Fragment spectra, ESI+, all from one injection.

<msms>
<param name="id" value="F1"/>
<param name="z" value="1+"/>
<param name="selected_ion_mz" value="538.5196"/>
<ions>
<peak mz="82.065" abundance="4" annotation="C5H8N+"/>
<peak mz="252.269" abundance="10" annotation="C17H34N+"/>
<peak mz="264.269" abundance="100" annotation="C18H34N+"/>
<peak mz="265.272" abundance="15"/>
<peak mz="282.279" abundance="14" annotation="C18H36NO+"/>
<peak mz="520.508" abundance="24" annotation="C34H66NO2+ (H2O lost)"/>
<peak mz="521.511" abundance="7"/>
</ions>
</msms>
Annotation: ceramide; Cer 18:1;O2/16:0; C34H67NO3; [M+H]+. Double-bond positions are not determined. tR 22.3 min.

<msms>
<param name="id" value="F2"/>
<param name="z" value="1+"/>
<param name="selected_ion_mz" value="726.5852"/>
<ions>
<peak mz="104.107" abundance="100" annotation="C5H14NO+"/>
<peak mz="105.111" abundance="5"/>
<peak mz="132.102" abundance="33" annotation="C6H14NO2+"/>
<peak mz="178.108" abundance="7" annotation="C7H16NO4+"/>
<peak mz="361.275" abundance="14" annotation="C23H37O3+"/>
<peak mz="364.261" abundance="7"/>
<peak mz="724.526" abundance="6"/>
<peak mz="726.587" abundance="75" annotation="C42H80NO8+ precursor"/>
</ions>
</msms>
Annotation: C42H80NO8+; most likely C42H79NO8 as [M+H]+. No structure assigned. Estimated probability 0.98. tR 22.3 min.

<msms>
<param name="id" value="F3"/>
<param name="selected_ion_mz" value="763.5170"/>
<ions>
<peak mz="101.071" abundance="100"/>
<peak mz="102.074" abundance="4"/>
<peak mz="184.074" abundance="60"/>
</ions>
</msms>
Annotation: No annotation. tR 22.5 min.

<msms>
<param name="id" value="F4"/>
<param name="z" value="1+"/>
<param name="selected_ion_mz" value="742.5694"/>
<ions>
<peak mz="86.097" abundance="6" annotation="C5H12N+"/>
<peak mz="184.073" abundance="100" annotation="C5H15NO4P+"/>
<peak mz="185.077" abundance="5"/>
<peak mz="742.573" abundance="22" annotation="C42H81NO7P+ precursor"/>
</ions>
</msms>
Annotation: [M+H]+ of PC O-34:3, C42H80NO7P (rule-based lipid annotation). Only the total of carbons and double bonds is known. tR 22.6 min.

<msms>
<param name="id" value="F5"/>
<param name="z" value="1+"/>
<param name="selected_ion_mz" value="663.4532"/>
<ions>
<peak mz="184.074" abundance="9"/>
<peak mz="363.171" abundance="3"/>
<peak mz="383.141" abundance="20" annotation="C22H24O4P+"/>
<peak mz="384.146" abundance="5"/>
<peak mz="439.204" abundance="58" annotation="C26H32O4P+"/>
<peak mz="440.208" abundance="13"/>
<peak mz="495.267" abundance="78" annotation="C30H40O4P+"/>
<peak mz="496.269" abundance="23"/>
<peak mz="551.329" abundance="14" annotation="C34H48O4P+"/>
<peak mz="607.390" abundance="24" annotation="C38H56O4P+ (C4H8 lost)"/>
<peak mz="608.394" abundance="9"/>
<peak mz="663.452" abundance="100" annotation="C42H64O4P+ precursor"/>
</ions>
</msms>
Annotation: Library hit: Tris(2,4-di-tert-butylphenyl)phosphate; C42H63O4P; [M+H]+; c1cc(OP(=O)(Oc2ccc(C(C)(C)C)cc2C(C)(C)C)Oc2ccc(C(C)(C)C)cc2C(C)(C)C)c(C(C)(C)C)cc1C(C)(C)C. Isomers are not excluded. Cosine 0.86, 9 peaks. tR 22.6 min.

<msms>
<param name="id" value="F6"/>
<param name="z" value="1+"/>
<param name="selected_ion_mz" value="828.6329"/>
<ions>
<peak mz="104.107" abundance="75" annotation="C5H14NO+"/>
<peak mz="105.110" abundance="4"/>
<peak mz="132.102" abundance="25" annotation="C6H14NO2+"/>
<peak mz="178.107" abundance="5" annotation="C7H16NO4+"/>
<peak mz="184.074" abundance="5"/>
<peak mz="828.633" abundance="100" annotation="C50H86NO8+ precursor"/>
</ions>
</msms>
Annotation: Best ion formula, uncertain: C50H86NO8+. tR 22.7 min.

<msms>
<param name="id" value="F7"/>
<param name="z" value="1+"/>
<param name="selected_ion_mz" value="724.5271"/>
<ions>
<peak mz="79.055" abundance="14" annotation="C6H7+"/>
<peak mz="81.070" abundance="16" annotation="C6H9+"/>
<peak mz="91.054" abundance="15" annotation="C7H7+"/>
<peak mz="93.070" abundance="18" annotation="C7H9+"/>
<peak mz="95.086" abundance="17" annotation="C7H11+"/>
<peak mz="97.065" abundance="10" annotation="C6H9O+"/>
<peak mz="97.102" abundance="5" annotation="C7H13+"/>
<peak mz="104.107" abundance="38" annotation="C5H14NO+"/>
<peak mz="105.070" abundance="12" annotation="C8H9+"/>
<peak mz="107.086" abundance="13" annotation="C8H11+"/>
<peak mz="109.101" abundance="8" annotation="C8H13+"/>
<peak mz="119.086" abundance="18" annotation="C9H11+"/>
<peak mz="121.101" abundance="11" annotation="C9H13+"/>
<peak mz="129.054" abundance="10" annotation="C6H9O3+"/>
<peak mz="131.085" abundance="5" annotation="C10H11+"/>
<peak mz="132.102" abundance="14" annotation="C6H14NO2+"/>
<peak mz="133.102" abundance="8" annotation="C10H13+"/>
<peak mz="135.118" abundance="8" annotation="C10H15+"/>
<peak mz="145.101" abundance="6" annotation="C11H13+"/>
<peak mz="184.074" abundance="6" annotation="C5H15NO4P+"/>
<peak mz="203.180" abundance="16" annotation="C15H23+"/>
<peak mz="266.285" abundance="20" annotation="C18H36N+"/>
<peak mz="279.269" abundance="14" annotation="C19H35O+"/>
<peak mz="361.274" abundance="100" annotation="C23H37O3+"/>
<peak mz="362.279" abundance="22"/>
<peak mz="364.261" abundance="54" annotation="C18H39NO4P+"/>
<peak mz="365.265" abundance="9"/>
<peak mz="484.280" abundance="11"/>
<peak mz="495.267" abundance="7"/>
<peak mz="583.508" abundance="25" annotation="C39H67O3+"/>
<peak mz="584.514" abundance="7"/>
<peak mz="663.454" abundance="7"/>
<peak mz="664.456" abundance="6"/>
<peak mz="685.433" abundance="17"/>
<peak mz="722.591" abundance="11"/>
<peak mz="724.527" abundance="81" annotation="C41H75NO7P+ precursor"/>
</ions>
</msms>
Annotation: Composition C41H75NO7P+; not identified further. Estimated probability 1.00. tR 22.8 min.

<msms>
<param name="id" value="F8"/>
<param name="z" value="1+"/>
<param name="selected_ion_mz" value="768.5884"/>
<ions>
<peak mz="86.096" abundance="7" annotation="C5H12N+"/>
<peak mz="125.000" abundance="5" annotation="C2H6O4P+"/>
<peak mz="184.074" abundance="100" annotation="C5H15NO4P+"/>
<peak mz="185.077" abundance="9"/>
<peak mz="768.589" abundance="23" annotation="C44H83NO7P+ precursor"/>
</ions>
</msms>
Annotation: ether phosphatidylcholine; PC O-36:4; C44H82NO7P; [M+H]+. Only the total of carbons and double bonds is known. tR 23.0 min.

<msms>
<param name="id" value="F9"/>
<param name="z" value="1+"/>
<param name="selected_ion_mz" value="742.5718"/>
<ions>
<peak mz="86.097" abundance="4" annotation="C5H12N+"/>
<peak mz="184.073" abundance="100" annotation="C5H15NO4P+"/>
<peak mz="185.077" abundance="5"/>
<peak mz="460.399" abundance="12"/>
<peak mz="742.571" abundance="19" annotation="C42H81NO7P+ precursor"/>
</ions>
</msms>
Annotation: [M+H]+ of PC O-34:3, C42H80NO7P (rule-based lipid annotation). tR 23.1 min.

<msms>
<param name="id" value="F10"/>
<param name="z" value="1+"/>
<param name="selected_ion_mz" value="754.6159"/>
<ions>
<peak mz="81.070" abundance="4" annotation="C6H9+"/>
<peak mz="104.107" abundance="94" annotation="C5H14NO+"/>
<peak mz="105.111" abundance="5"/>
<peak mz="132.102" abundance="28" annotation="C6H14NO2+"/>
<peak mz="178.107" abundance="6" annotation="C7H16NO4+"/>
<peak mz="184.073" abundance="19" annotation="C9H12O4+•"/>
<peak mz="361.274" abundance="11" annotation="C23H37O3+"/>
<peak mz="392.294" abundance="8" annotation="C27H38NO+"/>
<peak mz="752.560" abundance="8"/>
<peak mz="754.617" abundance="100" annotation="C44H84NO8+ precursor"/>
</ions>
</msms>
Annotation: Best ion formula, uncertain: C44H84NO8+. tR 23.5 min.

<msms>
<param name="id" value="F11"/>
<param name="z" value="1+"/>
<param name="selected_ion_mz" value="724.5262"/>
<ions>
<peak mz="67.054" abundance="8" annotation="C5H7+"/>
<peak mz="69.070" abundance="8" annotation="C5H9+"/>
<peak mz="79.054" abundance="19" annotation="C6H7+"/>
<peak mz="81.070" abundance="27" annotation="C6H9+"/>
<peak mz="83.085" abundance="8" annotation="C6H11+"/>
<peak mz="91.054" abundance="25" annotation="C7H7+"/>
<peak mz="93.070" abundance="30" annotation="C7H9+"/>
<peak mz="95.086" abundance="37" annotation="C7H11+"/>
<peak mz="97.065" abundance="16" annotation="C6H9O+"/>
<peak mz="97.102" abundance="7" annotation="C7H13+"/>
<peak mz="104.107" abundance="19" annotation="C5H14NO+"/>
<peak mz="105.070" abundance="26" annotation="C8H9+"/>
<peak mz="107.086" abundance="20" annotation="C8H11+"/>
<peak mz="109.101" abundance="14" annotation="C8H13+"/>
<peak mz="117.070" abundance="11" annotation="C9H9+"/>
<peak mz="119.086" abundance="27" annotation="C9H11+"/>
<peak mz="121.101" abundance="22" annotation="C9H13+"/>
<peak mz="129.055" abundance="14" annotation="C6H9O3+"/>
<peak mz="131.086" abundance="12" annotation="C10H11+"/>
<peak mz="133.102" abundance="18" annotation="C10H13+"/>
<peak mz="135.117" abundance="10" annotation="C10H15+"/>
<peak mz="147.117" abundance="12" annotation="C11H15+"/>
<peak mz="171.118" abundance="10" annotation="C13H15+"/>
<peak mz="184.074" abundance="12" annotation="C5H15NO4P+"/>
<peak mz="203.180" abundance="19" annotation="C15H23+"/>
<peak mz="266.285" abundance="29" annotation="C18H36N+"/>
<peak mz="279.268" abundance="18" annotation="C19H35O+"/>
<peak mz="330.280" abundance="9" annotation="C22H36NO+"/>
<peak mz="361.274" abundance="100" annotation="C23H37O3+"/>
<peak mz="362.278" abundance="21"/>
<peak mz="364.262" abundance="54"/>
<peak mz="365.265" abundance="10"/>
<peak mz="484.282" abundance="12" annotation="C25H43NO6P+"/>
<peak mz="583.507" abundance="25" annotation="C39H67O3+"/>
<peak mz="584.513" abundance="7"/>
<peak mz="724.526" abundance="84" annotation="C41H75NO7P+ precursor"/>
</ions>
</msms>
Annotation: Composition C41H75NO7P+; not identified further. Likely class: Glycerophospholipids. Estimated probability 0.99. tR 23.6 min.

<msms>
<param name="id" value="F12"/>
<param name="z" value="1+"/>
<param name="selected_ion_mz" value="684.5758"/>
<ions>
<peak mz="85.029" abundance="20" annotation="C4H5O2+"/>
<peak mz="95.086" abundance="3" annotation="C7H11+"/>
<peak mz="144.102" abundance="12" annotation="C7H14NO2+"/>
<peak mz="162.114" abundance="4" annotation="C7H16NO3+"/>
<peak mz="184.072" abundance="5"/>
<peak mz="236.150" abundance="53" annotation="C10H22NO5+"/>
<peak mz="237.154" abundance="5"/>
<peak mz="428.339" abundance="9" annotation="C24H46NO5+"/>
<peak mz="446.349" abundance="49" annotation="C24H48NO6+"/>
<peak mz="447.351" abundance="11"/>
<peak mz="456.368" abundance="6" annotation="C26H50NO5+"/>
<peak mz="474.380" abundance="21" annotation="C26H52NO6+"/>
<peak mz="475.385" abundance="6"/>
<peak mz="682.598" abundance="24"/>
<peak mz="684.576" abundance="100" annotation="C40H78NO7+ precursor"/>
</ions>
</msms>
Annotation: Lipid: DGTS 30:0 (C40H77NO7, [M+H]+). Sum composition; the individual chains are not resolved. tR 23.6 min.

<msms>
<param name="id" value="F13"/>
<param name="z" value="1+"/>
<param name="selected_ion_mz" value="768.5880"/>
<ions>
<peak mz="86.097" abundance="9" annotation="C5H12N+"/>
<peak mz="125.000" abundance="7" annotation="C2H6O4P+"/>
<peak mz="184.074" abundance="100" annotation="C5H15NO4P+"/>
<peak mz="185.077" abundance="12"/>
<peak mz="768.590" abundance="40" annotation="C44H83NO7P+ precursor"/>
</ions>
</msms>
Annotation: Level 3: PC O-36:4 | C44H82NO7P | [M+H]+. tR 23.7 min.

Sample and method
Sample origin: Orbicella faveolata
Mass spectrometer: impact II
Preparation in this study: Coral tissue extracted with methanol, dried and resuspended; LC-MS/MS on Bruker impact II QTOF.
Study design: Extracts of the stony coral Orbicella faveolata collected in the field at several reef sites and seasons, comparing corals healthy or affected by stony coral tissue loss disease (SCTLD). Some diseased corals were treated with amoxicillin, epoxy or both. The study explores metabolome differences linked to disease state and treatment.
Setting: ECA
Time: Winter
Material: coral tissue extract
Health: healthy (SCTLD absent)
Treatment: amoxicillin and epoxy
Project: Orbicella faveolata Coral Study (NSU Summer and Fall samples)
